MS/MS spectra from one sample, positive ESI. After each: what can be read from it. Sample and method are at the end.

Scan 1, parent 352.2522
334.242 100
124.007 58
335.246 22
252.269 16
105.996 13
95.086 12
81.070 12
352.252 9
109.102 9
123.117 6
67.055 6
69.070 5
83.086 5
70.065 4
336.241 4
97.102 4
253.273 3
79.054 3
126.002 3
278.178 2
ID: Likely formula C17H37NO4S ([M+H]+, ion C17H38NO4S+). Likely class: Organic sulfonic acids and derivatives. Estimated probability 0.98. Retention time: 14.7 min.
Ranked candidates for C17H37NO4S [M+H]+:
  Capnine, CC(C)CCCCCCCCCCCC(O)C(N)CS(=O)(=O)O: 30%
  CCCCCCCCCCCCCCC(O)C(N)CS(=O)(=O)O (in silico): 8%
  not listed: 62%
Peak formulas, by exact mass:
  m/z 352.252 C17H38NO4S+ (precursor)
  m/z 334.242 C17H36NO3S+ loss of H2O
  m/z 252.269 C17H34N+ loss of H4O4S
  m/z 124.007 C2H6NO3S+
  m/z 123.117 C9H15+
  m/z 109.102 C8H13+
  m/z 105.996 C2H4NO2S+
  m/z 95.086 C7H11+
  m/z 83.086 C6H11+
  m/z 81.070 C6H9+
  m/z 70.065 C4H8N+
  m/z 69.070 C5H9+
  m/z 67.055 C5H7+

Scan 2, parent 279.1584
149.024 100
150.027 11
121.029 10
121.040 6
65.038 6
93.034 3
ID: Likely formula C16H22O4 ([M+H]+, ion C16H23O4+). Likely class: Benzene and substituted derivatives. Estimated probability 0.99. Retention time: 16.1 min.
Peak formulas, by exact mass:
  m/z 149.024 C8H5O3+
  m/z 121.029 C7H5O2+
  m/z 65.038 C5H5+

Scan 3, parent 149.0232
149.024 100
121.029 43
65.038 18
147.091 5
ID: The ion is C8H5O3+. Estimated probability 1.00. Retention time: 16.2 min.
Peak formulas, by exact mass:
  m/z 149.024 C8H5O3+ (precursor)
  m/z 121.029 C7H5O2+ loss of CO
  m/z 65.038 C5H5+ loss of C3O3

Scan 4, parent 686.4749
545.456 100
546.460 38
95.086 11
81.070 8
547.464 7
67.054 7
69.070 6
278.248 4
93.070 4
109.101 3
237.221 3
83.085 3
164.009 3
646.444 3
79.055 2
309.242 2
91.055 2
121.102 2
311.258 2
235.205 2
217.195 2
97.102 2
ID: Fragments are those of a phosphatidylethanolamine. Mass fits PE 32:3, C37H68NO8P, as [M+H]+. Only the total of carbons and double bonds is known. Retention time: 19.0 min.
Peak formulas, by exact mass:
  m/z 545.456 C35H61O4+
  m/z 278.248 C18H32NO+
  m/z 95.086 C7H11+
  m/z 81.070 C6H9+
  m/z 69.070 C5H9+
  m/z 67.054 C5H7+

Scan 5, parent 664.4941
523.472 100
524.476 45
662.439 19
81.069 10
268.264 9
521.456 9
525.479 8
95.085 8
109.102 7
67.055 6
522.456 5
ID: [M+H]+ of PE 30:0, C35H70NO8P (rule-based lipid annotation). Only the total of carbons and double bonds is known. Retention time: 19.5 min.
Peak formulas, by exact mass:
  m/z 523.472 C33H63O4+
  m/z 521.456 C33H61O4+
  m/z 268.264 C17H34NO+
  m/z 109.102 C8H13+
  m/z 95.085 C7H11+
  m/z 81.069 C6H9+
  m/z 67.055 C5H7+

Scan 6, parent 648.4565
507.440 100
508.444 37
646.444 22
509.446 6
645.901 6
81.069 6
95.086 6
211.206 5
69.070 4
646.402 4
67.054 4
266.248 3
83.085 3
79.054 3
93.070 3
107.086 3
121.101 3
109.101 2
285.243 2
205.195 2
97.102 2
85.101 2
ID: The ion is C34H67NO8P+. Likely class: Glycerophospholipids. Estimated probability 1.00. Retention time: 20.2 min.
Peak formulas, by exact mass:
  m/z 507.440 C32H59O4+
  m/z 211.206 C14H27O+
  m/z 95.086 C7H11+
  m/z 81.069 C6H9+
  m/z 69.070 C5H9+

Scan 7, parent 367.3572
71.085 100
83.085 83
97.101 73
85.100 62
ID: The ion is C24H47O2+. Estimated probability 0.99. Retention time: 20.9 min.
Ranked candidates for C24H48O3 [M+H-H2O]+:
  hydroxytetracosanoate, CCCCCCCCCCCCCCCCCCCCCCC(O)C(=O)O: 12%
  not listed: 88%
Peak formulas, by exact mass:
  m/z 97.101 C7H13+
  m/z 85.100 C6H13+
  m/z 83.085 C6H11+
  m/z 71.085 C5H11+

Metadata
Organisms in the study include: Alphaproteobacteria, Gammaproteobacteria, Epsilonproteobacteria, Rubrobacteridae
Acquired on: maXis
Study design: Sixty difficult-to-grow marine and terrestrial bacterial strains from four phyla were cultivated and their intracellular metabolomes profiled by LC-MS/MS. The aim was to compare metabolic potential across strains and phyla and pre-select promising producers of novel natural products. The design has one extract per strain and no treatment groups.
Extract: acetone extract of biomass
Material: bacterial cells
Method: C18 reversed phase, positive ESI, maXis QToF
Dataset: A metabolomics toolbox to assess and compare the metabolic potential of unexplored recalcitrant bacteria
Tags: recalcitrant bacteria, marine bacteria, soil bacteria, novel bacteria species
MassIVE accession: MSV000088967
